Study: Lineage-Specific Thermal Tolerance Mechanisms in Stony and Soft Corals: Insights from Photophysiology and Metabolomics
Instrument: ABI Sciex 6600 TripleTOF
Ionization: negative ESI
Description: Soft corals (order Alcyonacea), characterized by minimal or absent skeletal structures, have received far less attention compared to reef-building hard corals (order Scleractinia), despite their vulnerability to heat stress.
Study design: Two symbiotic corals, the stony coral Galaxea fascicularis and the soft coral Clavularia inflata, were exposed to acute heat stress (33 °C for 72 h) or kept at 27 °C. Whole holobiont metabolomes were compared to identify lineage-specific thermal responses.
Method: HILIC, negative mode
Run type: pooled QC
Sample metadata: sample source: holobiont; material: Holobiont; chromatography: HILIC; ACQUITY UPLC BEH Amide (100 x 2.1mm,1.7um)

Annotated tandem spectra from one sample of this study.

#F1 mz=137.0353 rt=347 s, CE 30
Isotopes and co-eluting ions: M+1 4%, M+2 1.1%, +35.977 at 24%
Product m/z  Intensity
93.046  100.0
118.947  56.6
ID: The ion is C6H5N2O2-. Possibly formed in the source. Estimated probability 0.93.
Peaks: 93.046 = C5H5N2- (loss of CO2)

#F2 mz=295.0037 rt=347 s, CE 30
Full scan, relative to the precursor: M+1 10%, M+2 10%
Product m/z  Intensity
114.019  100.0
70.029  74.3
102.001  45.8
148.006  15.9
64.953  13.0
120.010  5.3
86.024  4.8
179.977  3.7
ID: Ion C8H11N2O6S2-, likely [M-H]- of C8H12N2O6S2; structure open. Estimated probability 0.99.
Possible structures for C8H12N2O6S2 [M-H]- (probability): O=CNC(CSSCC(NC=O)C(=O)O)C(=O)O (0.48); O=CNC(CSSCC(C=O)NC(=O)O)C(=O)O (0.12); NC(CSSCC(C(=O)O)N(C=O)C=O)C(=O)O (0.06); other (0.34)
Peaks: 148.006 = C4H6NO3S-; 114.019 = C4H4NO3-; 102.001 = C3H4NOS-; 86.024 = C3H4NO2-; 70.029 = C3H4NO-; 64.953 = HS2-

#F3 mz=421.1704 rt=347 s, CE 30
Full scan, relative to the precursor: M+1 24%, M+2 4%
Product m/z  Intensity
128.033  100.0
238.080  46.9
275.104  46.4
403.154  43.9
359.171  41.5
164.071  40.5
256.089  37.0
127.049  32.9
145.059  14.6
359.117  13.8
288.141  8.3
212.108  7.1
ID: Ion C19H25N4O7-, likely [M-H]- of C19H26N4O7; structure open. Estimated probability 0.94.
Possible structures for C19H26N4O7 [M-H]- (probability): Gln-Glu-Phe, NC(=O)CCC(N)C(=O)NC(CCC(=O)O)C(=O)NC(Cc1ccccc1)C(=O)O (0.45); other (0.55)
Peaks: 359.171 = C18H23N4O4- (loss of CH2O3); 275.104 = C14H15N2O4-; 256.089 = C17H10N3-; 212.108 = C14H14NO-; 164.071 = C9H10NO2-

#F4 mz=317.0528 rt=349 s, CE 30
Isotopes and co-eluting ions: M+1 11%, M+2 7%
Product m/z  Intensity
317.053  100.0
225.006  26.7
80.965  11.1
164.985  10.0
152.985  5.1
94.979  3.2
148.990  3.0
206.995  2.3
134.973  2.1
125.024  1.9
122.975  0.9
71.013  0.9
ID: Ion C9H17O10S-, likely [M-H]- of C9H18O10S; structure open. Estimated probability 0.99.
Possible structures for C9H18O10S [M-H]- (probability): O=S(=O)(O)CC1OC(OCC(O)CO)C(O)C(O)C1O (0.44); O=S(=O)(O)CC1OC(OC(CO)CO)C(O)C(O)C1O (0.19); other (0.37)
Peaks: 317.053 = C9H17O10S- precursor; 225.006 = C6H9O7S- (loss of C3H8O3); 206.995 = C6H7O6S-; 164.985 = C4H5O5S-; 152.985 = C3H5O5S-; 148.990 = C4H5O4S-; 125.024 = C6H5O3-; 94.979 = CH3O3S-; 80.965 = HO3S-

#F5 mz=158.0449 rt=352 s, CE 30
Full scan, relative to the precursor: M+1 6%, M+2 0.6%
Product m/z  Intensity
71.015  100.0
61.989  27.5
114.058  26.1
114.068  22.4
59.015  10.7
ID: The ion is C6H8NO4-. Likely class: Carboxylic acids and derivatives. Estimated probability 1.00.
Peaks: 114.058 = C5H8NO2- (loss of CO2); 71.015 = C3H3O2- (loss of C3H5NO2); 59.015 = C2H3O2- (loss of C4H5NO2)

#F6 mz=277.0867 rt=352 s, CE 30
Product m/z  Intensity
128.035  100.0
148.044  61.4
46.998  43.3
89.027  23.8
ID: The ion is C10H17N2O5S-. Estimated probability 0.99.
Peaks: 148.044 = C5H10NO2S-; 128.035 = C5H6NO3-; 46.998 = CH3S-

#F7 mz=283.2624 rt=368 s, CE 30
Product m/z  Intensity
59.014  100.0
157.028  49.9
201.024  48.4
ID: Ion C18H35O2-, likely [M-H]- of C18H36O2; structure open. Estimated probability 0.91.
Possible structures for C18H36O2 [M-H]- (probability): Palmityl acetate, CCCCCCCCCCCCCCCCOC(C)=O (0.27); other (0.73)
Peaks: 59.014 = C2H3O2-

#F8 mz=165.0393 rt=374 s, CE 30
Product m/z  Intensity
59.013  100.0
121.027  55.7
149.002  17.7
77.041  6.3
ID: The ion is C5H9O6-. Estimated probability 0.98.
Possible structures (probability): Xylonic acid, O=C(O)C(O)C(O)C(O)CO as [M-H]- (0.08); Xylan,Birch, OC1OC(O)C(O)C(O)C1O as [M-H]- (0.05); Glycolaldehyde dimer, OC1COC(O)CO1 as [M+HCOO]- (0.03); other (0.84)
Peaks: 59.013 = C2H3O2-

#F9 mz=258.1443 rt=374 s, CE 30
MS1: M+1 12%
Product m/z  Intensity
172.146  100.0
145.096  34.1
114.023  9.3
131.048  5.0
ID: Ion C11H20N3O4-, likely [M-H]- of C11H21N3O4; structure open. Estimated probability 0.98.
Possible structures for C11H21N3O4 [M-H]- (probability): CC(=O)NC(C)C(=O)NC(CCCCN)C(=O)O (in silico) (0.10); other (0.90)
Peaks: 172.146 = C8H18N3O- (loss of C3H2O3)

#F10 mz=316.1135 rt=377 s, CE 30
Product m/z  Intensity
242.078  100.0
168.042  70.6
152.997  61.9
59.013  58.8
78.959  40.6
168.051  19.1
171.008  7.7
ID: Glycero-3-phosphocholine, C[N+](C)(C)CCOP(=O)([O-])OCC(O)CO; C8H20NO6P, [M+CH3COO]-. No standard was run. Likely class: Glycerophospholipids. Estimated probability 0.99.
Possible structures for C8H20NO6P [M+CH3COO]- (probability): Glycero-3-phosphocholine, C[N+](C)(C)CCOP(=O)([O-])OCC(O)CO (0.99); other (0.01)
Peaks: 242.078 = C7H17NO6P- (loss of C3H6O2); 168.042 = C4H11NO4P-; 152.997 = C3H6O5P- glycerophosphate minus water; 78.959 = O3P- metaphosphate; 59.013 = C2H3O2-

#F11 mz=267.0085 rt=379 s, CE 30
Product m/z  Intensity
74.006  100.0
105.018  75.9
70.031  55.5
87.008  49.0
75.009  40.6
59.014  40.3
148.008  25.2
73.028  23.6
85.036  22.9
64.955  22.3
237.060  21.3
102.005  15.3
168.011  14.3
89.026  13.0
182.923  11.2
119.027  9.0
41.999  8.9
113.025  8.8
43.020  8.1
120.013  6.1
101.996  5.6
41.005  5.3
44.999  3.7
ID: Ion C7H11N2O5S2-, likely [M-H]- of C7H12N2O5S2; structure open. Estimated probability 0.96.
Possible structures for C7H12N2O5S2 [M-H]- (probability): NC(CSSCC(NC=O)C(=O)O)C(=O)O (in silico) (0.09); NC(CSSCC(N)(C=O)C(=O)O)C(=O)O (0.04); other (0.87)
Peaks: 168.011 = C7H6NO2S- (loss of H5NO3S); 148.008 = C4H6NO3S-; 120.013 = C3H6NO2S-; 119.027 = C3H7N2OS-; 113.025 = C5H5O3-; 105.018 = C3H5O4-; 89.026 = C3H5O3-; 87.008 = C3H3O3-; 74.006 = C2H4NS-; 73.028 = C3H5O2-; 70.031 = C3H4NO-; 59.014 = C2H3O2-; 43.020 = C2H3O-; 41.999 = CNO-; 41.005 = C2HO-

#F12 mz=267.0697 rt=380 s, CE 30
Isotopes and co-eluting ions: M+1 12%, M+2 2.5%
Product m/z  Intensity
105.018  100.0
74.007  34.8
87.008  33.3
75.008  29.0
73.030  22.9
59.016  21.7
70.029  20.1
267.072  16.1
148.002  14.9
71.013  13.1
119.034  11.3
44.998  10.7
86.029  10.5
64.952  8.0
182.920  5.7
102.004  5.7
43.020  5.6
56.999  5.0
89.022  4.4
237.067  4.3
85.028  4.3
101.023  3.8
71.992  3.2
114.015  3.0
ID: Ion C9H15O9-, likely [M-H]- of C9H16O9; structure open. Estimated probability 0.99.
Peaks: 267.072 = C9H15O9- precursor; 119.034 = C4H7O4-; 105.018 = C3H5O4-; 87.008 = C3H3O3-; 85.028 = C4H5O2-; 75.008 = C2H3O3-; 73.030 = C3H5O2-; 71.013 = C3H3O2-; 59.016 = C2H3O2-; 56.999 = C2HO2-; 44.998 = CHO2-; 43.020 = C2H3O-

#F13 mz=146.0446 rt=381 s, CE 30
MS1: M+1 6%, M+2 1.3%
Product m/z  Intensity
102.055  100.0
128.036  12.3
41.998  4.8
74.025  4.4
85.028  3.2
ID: C5H9NO4, seen as [M-H]-. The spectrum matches glutamic acid, NC(CCC(=O)O)C(=O)O (MSI level 2).
Peaks: 128.036 = C5H6NO3- (loss of H2O); 102.055 = C4H8NO2- (loss of CO2); 85.028 = C4H5O2- (loss of CH3NO2); 74.025 = C2H4NO2- glycinate; 41.998 = CNO-

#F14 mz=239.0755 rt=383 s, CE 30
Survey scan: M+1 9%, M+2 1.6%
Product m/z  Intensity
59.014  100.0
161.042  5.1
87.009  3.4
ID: The ion is C8H15O8-. Likely class: Organooxygen compounds. Estimated probability 1.00.
Possible structures for C6H12O6 [M+CH3COO]- (probability): myo-Inositol, OC1C(O)C(O)C(O)C(O)C1O (0.30); other (0.70)
Peaks: 59.014 = C2H3O2-

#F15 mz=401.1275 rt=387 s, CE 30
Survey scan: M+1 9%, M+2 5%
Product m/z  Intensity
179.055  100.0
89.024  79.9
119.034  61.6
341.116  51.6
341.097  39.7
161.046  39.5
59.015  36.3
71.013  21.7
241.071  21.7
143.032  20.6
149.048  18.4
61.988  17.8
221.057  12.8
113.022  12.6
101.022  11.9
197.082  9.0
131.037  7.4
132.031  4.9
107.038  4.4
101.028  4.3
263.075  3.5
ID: The ion is C14H25O13-. Estimated probability 0.98.
Peaks: 241.071 = C11H13O6-; 197.082 = C10H13O4-; 179.055 = C6H11O6-; 161.046 = C6H9O5-; 119.034 = C4H7O4-; 89.024 = C3H5O3-; 71.013 = C3H3O2-; 59.015 = C2H3O2-

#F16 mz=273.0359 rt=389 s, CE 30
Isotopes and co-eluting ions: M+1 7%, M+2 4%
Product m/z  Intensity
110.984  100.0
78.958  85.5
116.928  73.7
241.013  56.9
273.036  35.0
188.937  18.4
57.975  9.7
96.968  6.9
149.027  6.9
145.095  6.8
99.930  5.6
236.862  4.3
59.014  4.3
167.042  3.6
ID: Ion C7H14O9P-, likely [M-H]- of C7H15O9P; structure open. Estimated probability 0.98.
Possible structures for C7H15O9P [M-H]- (probability): COP(=O)(O)OC1C(O)C(O)C(O)C(O)C1O (0.39); COP(=O)(O)OC1OC(CO)C(O)C(O)C1O (0.19); COP(=O)(O)OCC1OC(O)C(O)C(O)C1O (0.04); other (0.38)
Peaks: 273.036 = C7H14O9P- precursor; 241.013 = C6H10O8P- (loss of CH4O); 110.984 = CH4O4P-; 96.968 = H2O4P-; 78.958 = O3P-; 59.014 = C2H3O2-

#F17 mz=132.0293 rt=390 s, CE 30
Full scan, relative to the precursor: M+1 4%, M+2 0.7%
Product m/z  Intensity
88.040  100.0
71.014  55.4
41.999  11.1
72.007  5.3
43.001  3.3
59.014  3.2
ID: Aspartic acid, NC(CC(=O)O)C(=O)O; C4H7NO4, [M-H]-. No standard was run. Estimated probability 0.92.
Possible structures for C4H7NO4 [M-H]- (probability): Aspartic acid, NC(CC(=O)O)C(=O)O (0.92); other (0.08)
Peaks: 88.040 = C3H6NO2- (loss of CO2); 72.007 = C2H2NO2- (loss of C2H4O2); 71.014 = C3H3O2- (loss of CH3NO2); 41.999 = CNO- (loss of C3H6O3)

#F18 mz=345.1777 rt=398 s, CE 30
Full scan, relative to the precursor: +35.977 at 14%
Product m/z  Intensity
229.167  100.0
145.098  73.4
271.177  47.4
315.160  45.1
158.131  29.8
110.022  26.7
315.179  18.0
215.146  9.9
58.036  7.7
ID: Ion C14H25N4O6-, likely [M-H]- of C14H26N4O6; structure open. Estimated probability 0.96.
Possible structures for C14H26N4O6 [M-H]- (probability): CC(=O)NC(C)C(=O)NC(CO)C(=O)NC(CCCCN)C(=O)O (in silico) (0.14); other (0.86)
Peaks: 271.177 = C12H23N4O3- (loss of C2H2O3); 229.167 = C10H21N4O2-; 145.098 = C6H13N2O2-
